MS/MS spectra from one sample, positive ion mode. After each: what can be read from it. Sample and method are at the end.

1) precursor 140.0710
140.0710:100 <precursor>
70.0660:48 <C4H8N+ (loss of C3H2O2)>
112.0480:26
112.0763:26 <C6H10NO+ (loss of CO)>
122.0606:21 <C7H8NO+ (loss of H2O)>
95.0499:17 <C6H7O+ (loss of CH3NO)>
69.0708:13 <C5H9+ (loss of C2HNO2)>
95.0863:13
81.0343:13 <C5H5O+ (loss of C2H5NO)>
67.0551:13 <C5H7+ (loss of C2H3NO2)>
94.0659:12 <C6H8N+ (loss of CH2O2)>
123.0447:10 <C7H7O2+ (loss of NH3)>
110.0607:9 <C6H8NO+ (loss of CH2O)>
98.0607:8 <C5H8NO+ (loss of C2H2O)>
66.0428:8
123.0811:7
111.0447:7 <C6H7O2+ (loss of CH3N)>
123.0557:6
81.0708:6 <C6H9+ (loss of CHNO2)>
71.0500:5 <C4H7O+ (loss of C3H3NO)>
112.0400:5 <C5H6NO2+ (loss of C2H4)>
84.0816:5 <C5H10N+ (loss of C2O2)>
Assignment: The ion is C7H10NO2+. (p = 1.00). Observed at 2.8 min.

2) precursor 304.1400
107.0498:100 <C7H7O+>
70.0660:13
173.0927:11
108.0533:7
121.0292:6 <C7H5O2+>
110.0720:3
160.0976:3
127.0872:3
124.0763:3
104.0536:3
85.0291:3
142.0868:2
172.0977:2
156.0778:2
287.1031:2
154.0867:2
81.0340:2
84.0814:1
105.0709:1
287.1623:1
179.1194:1
143.0711:1
Assignment: Ion C13H22NO7+, likely [M+NH4]+ of C13H18O7; structure open. Class: Organooxygen compounds. (p = 0.95). Observed at 2.8 min.
Ranked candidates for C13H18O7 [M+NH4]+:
- Salicin, OCc1ccccc1OC1OC(CO)C(O)C(O)C1O, p=25%
- 2-hydroxybenzyl beta-d-glucopyranoside, OCC1OC(OCc2ccccc2O)C(O)C(O)C1O, p=3%
- OCc1ccccc1OC1C(CO)OC(O)C(O)C1O, p=3%
- something else, p=69%

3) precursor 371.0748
371.0750:100 <precursor>
107.0499:11 <C7H7O+>
248.1138:4
104.0711:3
354.1562:1
167.0706:1 <C9H11O3+>
70.0661:1
110.0719:1
87.0448:1 <C4H7O2+>
181.1007:1
148.0760:1
137.0594:1
116.0709:1
168.1705:1
53.9185:1
81.1020:1
65.8942:1
69.9665:1
Assignment: Ion C14H20KO9+, likely [M+K]+ of C14H20O9; structure open. This ion alone may not settle the call. (p = 0.91). Observed at 2.8 min.

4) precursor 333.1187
171.0657:100 <C8H11O4+>
139.0394:89 <C7H7O3+>
85.0292:40 <C4H5O2+>
111.0447:28 <C6H7O2+>
172.0691:10
69.0344:10 <C4H5O+>
137.0602:10 <C8H9O2+>
97.0292:9 <C5H5O2+>
84.0815:8
127.0396:8 <C6H7O3+>
140.0428:8
81.0344:5 <C5H5O+>
145.0500:4 <C6H9O4+>
86.0971:4
70.0660:4
156.0422:3
109.0294:3
61.0292:3
65.0393:3
83.0498:3
99.0446:3
169.0497:2
Assignment: Ion C14H21O9+, likely [M+H]+ of C14H20O9; structure open. (p = 0.98). Observed at 2.8 min.
Ranked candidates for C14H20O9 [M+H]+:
- Koaburaside, COc1cc(OC2OC(CO)C(O)C(O)C2O)cc(OC)c1O, p=7%
- Leonuriside A, COc1cc(O)cc(OC)c1OC1OC(CO)C(O)C(O)C1O, p=3%
- something else, p=90%

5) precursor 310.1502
113.0603:100 <C6H9O2+>
131.0708:74 <C6H11O3+>
120.0815:46
292.1186:41
132.0818:36
264.1240:35
107.0499:21 <C7H7O+>
85.0292:20 <C4H5O2+>
70.0660:19
293.1221:18
97.0291:18 <C5H5O2+>
166.0867:16 <C9H12NO2+>
244.0979:14
91.0550:13 <C7H7+>
95.0499:12 <C6H7O+>
265.1284:11
127.0397:11 <C6H7O3+>
251.1039:11
246.1129:11
178.0872:10 <C10H12NO2+>
112.0399:10
87.0322:9
Assignment: The ion is C12H24NO8+. (p = 1.00). Observed at 2.8 min.

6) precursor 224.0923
224.0928:100 <precursor>
127.0396:79 <C6H7O3+ (loss of C5H7NO)>
121.0654:77 <C8H9O+>
98.0608:74 <C5H8NO+>
96.0451:68 <C5H6NO+>
134.0970:59 <C9H12N+ (loss of C2H2O4)>
93.0706:50 <C7H9+>
84.0816:45 <C5H10N+>
165.0553:37 <C9H9O3+ (loss of C2H5NO)>
178.0868:35 <C10H12NO2+ (loss of CH2O2)>
160.0761:30 <C10H10NO+ (loss of CH2O2 + H2O)>
206.0815:29 <C11H12NO3+ (loss of H2O)>
136.1127:28 <C9H14N+ (loss of C2O4)>
179.1186:24
150.0919:24 <C9H12NO+ (loss of C2H2O3)>
197.1290:23
161.1077:22
80.0503:22 <C5H6N+>
180.1023:22 <C10H14NO2+ (loss of CO2)>
207.1146:20
129.0553:18 <C6H9O3+ (loss of C5H5NO)>
86.0972:18
Assignment: The ion is C11H14NO4+. (p = 0.99). Observed at 2.8 min.

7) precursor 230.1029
85.0292:100 <C4H5O2+>
86.0609:79 <C4H8NO+>
98.0608:78 <C5H8NO+>
111.0923:67
126.0920:64 <C7H12NO+>
230.1029:64 <precursor>
124.0764:57 <C7H10NO+>
212.0929:52 <C10H14NO4+ (loss of H2O)>
184.0978:50 <C9H14NO3+ (loss of CH2O2)>
121.0654:48 <C8H9O+>
97.0291:46 <C5H5O2+>
194.0817:46 <C10H12NO3+ (loss of 2 H2O)>
84.0816:41 <C5H10N+>
70.0660:41 <C4H8N+>
127.0397:34 <C6H7O3+>
69.0344:34 <C4H5O+>
100.0764:33 <C5H10NO+>
166.0868:33 <C9H12NO2+ (loss of CH2O2 + H2O)>
81.0343:28 <C5H5O+>
110.0607:27 <C6H8NO+>
111.0446:15 <C6H7O2+>
185.0716:15
Assignment: The ion is C10H16NO5+. (p = 1.00). Observed at 2.8 min.
Ranked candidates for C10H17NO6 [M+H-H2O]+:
- Linamarin, CC(C)(C#N)OC1OC(CO)C(O)C(O)C1O, p=17%
- something else, p=83%

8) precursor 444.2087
85.0292:100 <C4H5O2+>
145.0500:59 <C6H9O4+>
127.0396:38 <C6H7O3+>
97.0291:27 <C5H5O2+>
325.1125:22
70.0660:18
163.0606:15 <C6H11O5+>
109.0292:15 <C6H5O2+>
85.0657:13 <C5H9O+>
99.0447:11 <C5H7O2+>
69.0343:11 <C4H5O+>
81.0343:9 <C5H5O+>
229.1080:9 <C11H17O5+>
72.0815:8
91.0396:8 <C3H7O3+>
121.0652:8 <C8H9O+>
61.0293:7 <C2H5O2+>
107.0496:4 <C7H7O+>
137.0598:4 <C8H9O2+>
154.0867:4
116.0710:4
205.0705:4
Assignment: Ion C17H34NO12+, likely [M+NH4]+ of C17H30O12; structure open. (p = 0.99). Observed at 2.8 min.

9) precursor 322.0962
160.0432:100 <C6H10NO2S+>
142.0326:84 <C6H8NOS+>
85.0292:24 <C4H5O2+>
107.0498:24 <C7H7O+>
116.0170:18 <C4H6NOS+>
322.0954:16 <precursor>
70.0660:16 <C4H8N+>
304.1197:13
90.0557:12 <C3H8NO2+>
127.0395:12 <C6H7O3+>
95.0862:11 <C7H11+>
124.0219:10 <C6H6NS+>
81.0706:10 <C6H9+>
84.0815:10 <C5H10N+>
161.0459:9
99.0811:8 <C6H11O+>
97.0289:8 <C5H5O2+>
93.0705:7 <C7H9+>
305.1154:7
69.0343:7 <C4H5O+>
99.0448:6 <C5H7O2+>
145.0496:4 <C6H9O4+>
Assignment: The ion is C12H20NO7S+. (p = 0.96). Observed at 2.8 min.

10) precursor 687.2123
355.1012:100 <C14H20NaO9+>
356.1049:19
192.0400:10 <C8H9NaO4+•>
193.0479:7 <C8H10NaO4+>
185.0426:2
324.0834:1
Assignment: The ion is C28H40NaO18+. (p = 0.94). Observed at 2.8 min.

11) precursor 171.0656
139.0394:100 <C7H7O3+ (loss of CH4O)>
111.0447:62 <C6H7O2+ (loss of C2H4O2)>
140.0428:13
171.0659:11 <precursor>
65.0395:10 <C5H5+>
83.0499:7 <C5H7O+ (loss of C3H4O3)>
112.0480:6
68.9979:4
93.0341:3 <C6H5O+ (loss of C2H6O3)>
121.0402:2
81.0342:2 <C5H5O+ (loss of C3H6O3)>
89.0717:2
55.0188:2
97.0292:2 <C5H5O2+ (loss of C3H6O2)>
67.0551:1 <C5H7+>
72.0451:1
Assignment: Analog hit: 2,6-Dimethoxy-4-methylphenol | COc1cc(C)cc(OC)c1O | [M+H]+ | delta +1.9793 | +O -CH2. Ion C8H11O4+, neutral C8H10O4. The link is tentative. Observed at 2.8 min.

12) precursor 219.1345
60.0454:100 <C2H6NO+>
90.0557:90 <C3H8NO2+>
86.0972:61 <C5H12N+>
132.1025:60 <C6H14NO2+ (loss of C3H5NO2)>
173.1291:30 <C8H17N2O2+ (loss of CH2O2)>
202.1081:26 <C9H16NO4+ (loss of NH3)>
184.0974:17 <C9H14NO3+ (loss of H2O + NH3)>
116.0349:14 <C4H6NO3+>
124.0763:14 <C7H10NO+ (loss of C2H9NO3)>
219.1348:13 <precursor>
72.0452:8 <C3H6NO+>
85.0657:8 <C5H9O+>
103.0760:7 <C5H11O2+>
98.0245:7 <C4H4NO2+>
133.1064:5
95.0499:5 <C6H7O+>
87.1004:5
201.1241:5 <C9H17N2O3+ (loss of H2O)>
142.0868:5 <C7H12NO2+ (loss of C2H7NO2)>
174.1129:4
69.0706:4
174.1323:3
Assignment: The ion is C9H19N2O4+. (p = 1.00). Observed at 2.8 min.

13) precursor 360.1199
360.1201:100 <precursor>
110.0720:61 <C5H8N3+>
314.1144:40 <C16H16N3O4+ (loss of CH2O2)>
296.1039:32 <C16H14N3O3+ (loss of CH2O2 + H2O)>
136.0511:20 <C6H6N3O+>
133.0654:19 <C9H9O+>
163.0606:13 <C6H11O5+>
85.0292:11 <C4H5O2+>
315.1174:8
297.1075:8
137.0608:8 <C8H9O2+>
107.0498:7 <C7H7O+>
342.1100:6 <C17H16N3O5+ (loss of H2O)>
184.0977:6 <C9H14NO3+>
145.0498:6 <C6H9O4+>
177.0554:5 <C10H9O3+>
127.0396:4 <C6H7O3+>
72.0816:4 <C4H10N+>
111.0752:4
154.0867:4 <C8H12NO2+>
95.0611:3 <C5H7N2+>
131.0494:3 <C9H7O+>
Assignment: Ion C17H18N3O6+, likely [M+H]+ of C17H17N3O6; structure open. (p = 0.87). Observed at 2.8 min.

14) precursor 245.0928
139.0507:100 <C6H7N2O2+>
107.0498:90 <C7H7O+>
121.0654:22 <C8H9O+>
130.0870:19
74.0245:18 <C2H4NO2+>
121.0403:14 <C6H5N2O+>
200.0923:10
108.0532:10
84.0815:9
140.0547:8
112.0763:8
69.0343:8 <C4H5O+>
228.0865:8
228.1232:7
186.0769:6
86.0606:6 <C4H8NO+>
140.1078:6
70.0659:6 <C4H8N+>
98.0607:5 <C5H8NO+>
85.0291:5 <C4H5O2+>
81.0342:5 <C5H5O+>
126.0555:5 <C6H8NO2+>
Assignment: Ion C13H13N2O3+, likely [M+H]+ of C13H12N2O3; structure open. (p = 0.95). Observed at 2.8 min.

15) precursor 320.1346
158.0818:100 <C7H12NO3+>
113.0603:89 <C6H9O2+>
107.0498:68 <C7H7O+>
140.0712:51 <C7H10NO2+>
112.0765:44 <C6H10NO+>
60.0454:41 <C2H6NO+>
97.0289:39 <C5H5O2+>
69.0706:38 <C5H9+>
85.0291:36 <C4H5O2+>
70.0659:36 <C4H8N+>
200.0916:32
141.0549:32 <C7H9O3+>
95.0498:31 <C6H7O+>
81.0342:29 <C5H5O+>
84.0814:23 <C5H10N+>
144.0655:22 <C6H10NO3+>
145.0767:12
124.0760:12 <C7H10NO+>
208.0973:12 <C11H14NO3+>
127.0394:12 <C6H7O3+>
123.0445:12 <C7H7O2+>
182.0823:11 <C9H12NO3+>
Assignment: Tentative composition C13H22NO8+. (p = 0.79). Observed at 2.8 min.

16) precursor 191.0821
191.0828:100 <precursor>
133.0654:72 <C9H9O+ (loss of CH2N2O)>
145.0764:61 <C9H9N2+ (loss of CH2O2)>
107.0498:57 <C7H7O+ (loss of C3H4N2O)>
85.0768:40
163.0873:26 <C9H11N2O+ (loss of CO)>
105.0706:26 <C8H9+ (loss of C2H2N2O2)>
164.0703:21
174.0550:21 <C10H8NO2+ (loss of NH3)>
146.0605:17 <C9H8NO+ (loss of CH3NO)>
58.0661:13
96.0452:13 <C5H6NO+ (loss of C5H5NO)>
147.0561:12 <C8H7N2O+ (loss of C2H4O)>
131.0498:10 <C9H7O+ (loss of CH4N2O)>
97.0292:10 <C5H5O2+ (loss of C5H6N2)>
146.0797:10
81.0342:9 <C5H5O+>
118.0658:9 <C8H8N+ (loss of C2H3NO2)>
119.0497:9 <C8H7O+ (loss of C2H4N2O)>
136.0761:9 <C8H10NO+ (loss of C2HNO)>
159.0451:8
173.0710:8 <C10H9N2O+ (loss of H2O)>
Assignment: The ion is C10H11N2O2+. (p = 0.98). Observed at 2.8 min.

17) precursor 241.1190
125.0715:100 <C6H9N2O+>
126.0555:33 <C6H8NO2+>
93.0375:23
80.0503:23 <C5H6N+>
224.0917:19
241.1190:14 <precursor>
70.0661:11 <C4H8N+>
197.0925:11 <C9H13N2O3+ (loss of C2H4O)>
178.0868:9 <C10H12NO2+ (loss of CH5NO2)>
81.0343:7 <C5H5O+>
110.0607:7 <C6H8NO+>
138.0643:6
198.0767:6 <C9H12NO4+ (loss of C2H5N)>
206.0826:5 <C11H12NO3+ (loss of H2O + NH3)>
120.0812:5 <C8H10N+>
98.0609:5 <C5H8NO+>
137.0603:5 <C8H9O2+>
223.1096:5 <C11H15N2O3+ (loss of H2O)>
182.0819:4 <C9H12NO3+ (loss of C2H5NO)>
144.0661:4 <C6H10NO3+ (loss of C5H7NO)>
196.1124:4
152.0712:4 <C8H10NO2+ (loss of C3H7NO2)>
Assignment: Tentative composition C11H17N2O4+. (p = 0.87). Observed at 2.8 min.

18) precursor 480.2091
123.0447:100 <C7H7O2+>
85.0292:83 <C4H5O2+>
121.0654:49 <C8H9O+>
145.0497:28 <C6H9O4+>
97.0290:27 <C5H5O2+>
86.0970:27
70.0660:26
127.0394:25 <C6H7O3+>
396.2144:20
283.0804:17
187.0756:16 <C12H11O2+>
107.0498:16 <C7H7O+>
69.0343:10 <C4H5O+>
205.0869:10 <C12H13O3+>
154.0869:9 <C8H12NO2+>
72.0815:9
247.0962:9
84.0814:8
109.0287:8 <C6H5O2+>
229.0871:8 <C14H13O3+>
263.1766:8
301.1286:8
Assignment: The ion is C20H34NO12+. (p = 1.00). Observed at 2.9 min.

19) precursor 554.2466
167.0710:100 <C9H11O3+>
85.0292:50 <C4H5O2+>
127.0395:33 <C6H7O3+>
187.0612:31 <C8H11O5+>
109.0288:22 <C6H5O2+>
97.0291:19 <C5H5O2+>
69.0343:17 <C4H5O+>
205.0712:15 <C8H13O6+>
81.0343:14 <C5H5O+>
168.0739:14
163.0604:9 <C6H11O5+>
70.0660:8
84.0814:8
107.0497:7 <C7H7O+>
145.0500:7 <C6H9O4+>
325.1125:6
86.0974:6
188.0638:6
247.0841:5
473.1350:5
125.0383:4
353.7748:4
Assignment: Ion C23H40NO14+, likely [M+NH4]+ of C23H36O14; structure open. (p = 0.96). Observed at 2.9 min.

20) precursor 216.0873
152.0711:100 <C8H10NO2+ (loss of CH2O2 + H2O)>
86.0608:88 <C4H8NO+>
81.0343:71 <C5H5O+>
198.0769:47 <C9H12NO4+ (loss of H2O)>
170.0817:45 <C8H12NO3+ (loss of CH2O2)>
72.0817:32 <C4H10N+>
111.0448:30 <C6H7O2+>
87.0449:30 <C4H7O2+>
180.0661:29 <C9H10NO3+ (loss of 2 H2O)>
155.0705:27 <C8H11O3+ (loss of CH3NO2)>
129.0554:25 <C6H9O3+ (loss of C3H5NO2)>
83.0500:25 <C5H7O+>
69.0343:22 <C4H5O+>
198.1135:21
216.0863:21 <precursor>
174.0917:21
155.0345:20 <C7H7O4+ (loss of C2H7NO)>
171.0933:20
145.0740:20
173.0821:19 <C8H13O4+ (loss of HNCO)>
124.0763:19 <C7H10NO+ (loss of C2H4O4)>
199.0621:18 <C9H11O5+ (loss of NH3)>
Assignment: The ion is C9H14NO5+. (p = 0.99). Observed at 2.9 min.

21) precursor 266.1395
107.0498:100 <C7H7O+>
160.0973:88 <C7H14NO3+>
142.0867:44 <C7H12NO2+>
266.1400:35 <precursor>
121.0655:32 <C8H9O+>
87.0449:30 <C4H7O2+>
249.1240:17
249.0905:16
219.1134:16
70.0658:15 <C4H8N+>
221.1290:13
248.1132:13
98.9848:11
74.0608:10 <C3H8NO+>
220.0975:10 <C12H14NO3+ (loss of C2H6O)>
114.0920:9 <C6H12NO+>
207.1128:9
98.0606:9 <C5H8NO+>
116.0710:9 <C5H10NO2+>
221.0931:9
207.1498:8
109.0288:8 <C6H5O2+>
Assignment: The ion is C14H20NO4+. (p = 0.99). Observed at 2.9 min.

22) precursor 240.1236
137.0602:100 <C8H9O2+>
104.0713:26 <C4H10NO2+>
138.0636:11
87.0448:9 <C4H7O2+>
86.0608:4
93.0374:3
122.0366:3
105.0749:2
198.0766:2
70.0660:1
240.1217:1 <precursor>
194.0819:1
110.0605:1
120.0813:1
Assignment: The ion is C12H18NO4+. (p = 1.00). Observed at 2.9 min.

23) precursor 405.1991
100.0764:100 <C5H10NO+>
387.1887:63 <C16H27N4O7+ (loss of H2O)>
116.0711:24 <C5H10NO2+>
405.1972:23 <precursor>
117.1029:22 <C5H13N2O+>
168.0660:17 <C8H10NO3+>
193.0612:16 <C9H9N2O3+>
388.1934:15
133.0977:14 <C5H13N2O2+>
227.1032:13 <C10H15N2O4+>
345.1780:11 <C14H25N4O6+ (loss of C2H4O2)>
178.0502:10 <C9H8NO3+>
237.0877:10
327.1672:8 <C14H23N4O5+ (loss of C2H6O3)>
359.1931:8
195.0770:8 <C9H11N2O3+>
201.0878:7 <C8H13N2O4+>
70.0660:7 <C4H8N+>
211.0720:6 <C9H11N2O4+>
73.0769:6 <C3H9N2+>
56.0504:6 <C3H6N+>
101.0798:5
Assignment: Ion C16H29N4O8+, likely [M+H]+ of C16H28N4O8; structure open. (p = 0.99). Observed at 2.9 min.
Ranked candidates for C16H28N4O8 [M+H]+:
- CC(=O)NCCCNC(=O)CC(O)(CC(=O)NCCCN(O)C(C)=O)C(=O)O, p=52%
- something else, p=48%

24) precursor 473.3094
129.1028:100 <C6H13N2O+>
84.0816:56 <C5H10N+>
473.3099:49 <precursor>
72.0816:29 <C4H10N+>
143.1183:11 <C7H15N2O+>
398.2774:10 <C19H36N5O4+ (loss of C2H5NO2)>
86.0973:8 <C5H12N+>
85.0291:7 <C4H5O2+>
154.0868:7 <C8H12NO2+>
130.1067:6
303.2045:6 <C13H27N4O4+>
70.0660:5 <C4H8N+>
205.0713:5 <C8H13O6+>
127.0400:5 <C6H7O3+>
187.0610:4 <C8H11O5+>
107.0497:4 <C7H7O+>
133.0863:4
299.2090:4
109.0292:4
183.1499:4
180.0885:4
97.0292:3
Assignment: Ion C21H41N6O6+, likely [M+H]+ of C21H40N6O6; structure open. (p = 1.00). Observed at 2.9 min.

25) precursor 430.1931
205.0713:100 <C8H13O6+>
85.0292:65 <C4H5O2+>
127.0395:64 <C6H7O3+>
109.0290:43 <C6H5O2+>
154.0867:41 <C8H12NO2+>
187.0605:31 <C8H11O5+>
69.0343:30 <C4H5O+>
81.0343:21 <C5H5O+>
97.0293:20 <C5H5O2+>
107.0500:19 <C7H7O+>
145.0497:14 <C6H9O4+>
99.0445:13 <C5H7O2+>
70.0661:12
233.1028:10 <C10H17O6+>
89.0605:10 <C4H9O2+>
169.0503:9 <C8H9O4+>
206.0752:8
86.0973:8
172.0974:8 <C8H14NO3+>
367.1254:8 <C14H23O11+ (loss of C2H9NO)>
171.1126:6
242.1502:6
Assignment: The ion is C16H32NO12+. Class: Organooxygen compounds. (p = 0.97). Observed at 2.9 min.

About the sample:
Sample origin: Cyrtopodium glutiniferum
Instrument: Q Exactive Plus
Preparation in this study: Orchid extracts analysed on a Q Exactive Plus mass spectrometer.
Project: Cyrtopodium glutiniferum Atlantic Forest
